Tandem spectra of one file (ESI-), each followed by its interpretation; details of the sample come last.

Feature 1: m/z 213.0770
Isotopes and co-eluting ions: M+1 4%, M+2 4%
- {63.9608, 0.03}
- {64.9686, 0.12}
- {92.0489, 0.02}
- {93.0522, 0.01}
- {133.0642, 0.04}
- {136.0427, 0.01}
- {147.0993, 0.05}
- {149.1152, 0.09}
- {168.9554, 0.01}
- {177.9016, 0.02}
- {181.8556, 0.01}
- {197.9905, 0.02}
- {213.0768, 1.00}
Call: Not annotated. RT = 1.0 min Energy setting: 30.

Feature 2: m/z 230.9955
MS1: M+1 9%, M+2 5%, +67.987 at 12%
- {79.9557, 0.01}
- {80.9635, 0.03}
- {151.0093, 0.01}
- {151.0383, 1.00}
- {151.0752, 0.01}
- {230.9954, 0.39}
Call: Ion C8H7O6S-, likely [M-H]- of C8H8O6S; structure open. Confidence 0.99. RT = 1.1 min Energy setting: 30.
Candidates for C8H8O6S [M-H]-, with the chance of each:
  2-[4-(sulfooxy)phenyl]acetic acid, O=C(O)Cc1ccc(OS(=O)(=O)O)cc1: 19%
  3-Hydroxyphenylaceitic acid sulfate, O=C(O)Cc1cccc(OS(=O)(=O)O)c1: 4%
  none of these: 77%
Peak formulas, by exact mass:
  151.0383 C8H7O3- (SO3 lost)
  230.9954 precursor

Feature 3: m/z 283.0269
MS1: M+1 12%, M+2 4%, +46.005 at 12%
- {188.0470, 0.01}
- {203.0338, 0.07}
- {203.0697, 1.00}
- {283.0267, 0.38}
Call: Ion C12H11O6S-, likely [M-H]- of C12H12O6S; structure open. Confidence 1.00. RT = 1.1 min Energy setting: 30.
Peak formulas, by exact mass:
  203.0338 C11H7O4- (CH4O2S lost)
  203.0697 C12H11O3- (SO3 lost)
  283.0267 precursor

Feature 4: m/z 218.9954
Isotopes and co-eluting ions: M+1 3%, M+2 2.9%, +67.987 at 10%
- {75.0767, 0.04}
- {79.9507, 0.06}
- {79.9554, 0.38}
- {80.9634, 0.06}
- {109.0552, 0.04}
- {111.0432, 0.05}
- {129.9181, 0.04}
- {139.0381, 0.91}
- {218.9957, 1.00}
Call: Ion C7H7O6S-, likely [M-H]- of C7H8O6S; structure open. Confidence 0.80. RT = 1.1 min Energy setting: 30.
Candidates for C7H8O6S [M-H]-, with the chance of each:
  6-hydroxy-3-sulfocyclohexa-2,4-diene-1-carboxylic acid, O=C(O)C1C=C(S(=O)(=O)O)C=CC1O: 8%
  2,2-dioxo-5-prop-2-enyl-1,3,2-dioxathiepane-4,7-dione, C=CCC1CC(=O)OS(=O)(=O)OC1=O: 4%
  none of these: 88%
Peak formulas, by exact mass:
  80.9634 HO3S- (C7H6O3 lost)
  111.0432 C6H7O2- (CO4S lost)
  139.0381 C7H7O3- (SO3 lost)
  218.9957 precursor

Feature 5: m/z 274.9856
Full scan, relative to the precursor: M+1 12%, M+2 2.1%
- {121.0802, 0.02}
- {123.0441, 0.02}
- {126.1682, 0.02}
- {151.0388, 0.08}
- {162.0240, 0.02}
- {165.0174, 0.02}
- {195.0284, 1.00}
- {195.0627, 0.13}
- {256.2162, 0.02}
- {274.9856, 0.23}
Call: Ion C9H7O8S-, likely [M-H]- of C9H8O8S; structure open. Confidence 1.00. RT = 1.1 min Energy setting: 30.
Candidates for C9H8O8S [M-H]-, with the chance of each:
  3-[4-hydroxy-3-(sulfooxy)phenyl]-2-oxopropanoic acid, O=C(O)C(=O)Cc1ccc(O)c(OS(=O)(=O)O)c1: 13%
  3-(4,5-dihydroxy-2-sulfooxyphenyl)prop-2-enoic acid, O=C(O)C=Cc1cc(O)c(O)cc1OS(=O)(=O)O: 3%
  none of these: 84%
Peak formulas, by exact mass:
  151.0388 C8H7O3- (CO5S lost)
  195.0284 C9H7O5- (SO3 lost)
  274.9856 precursor

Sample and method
Organism: Homo sapiens
Acquired on: Thermo Q Exactive Plus Orbitrap
Preparation in this study: 20 uL jejunum supernatant, biphasic liquid-liquid extraction; HILIC and CSH LC-MS/MS in positive and negative modes on Q Exactive Plus; MS-DIAL processing.
Time: time point 16
Method: HILIC, negative mode
Material: jejunum lumen supernatant
Sample: factor: Time point 16
Study: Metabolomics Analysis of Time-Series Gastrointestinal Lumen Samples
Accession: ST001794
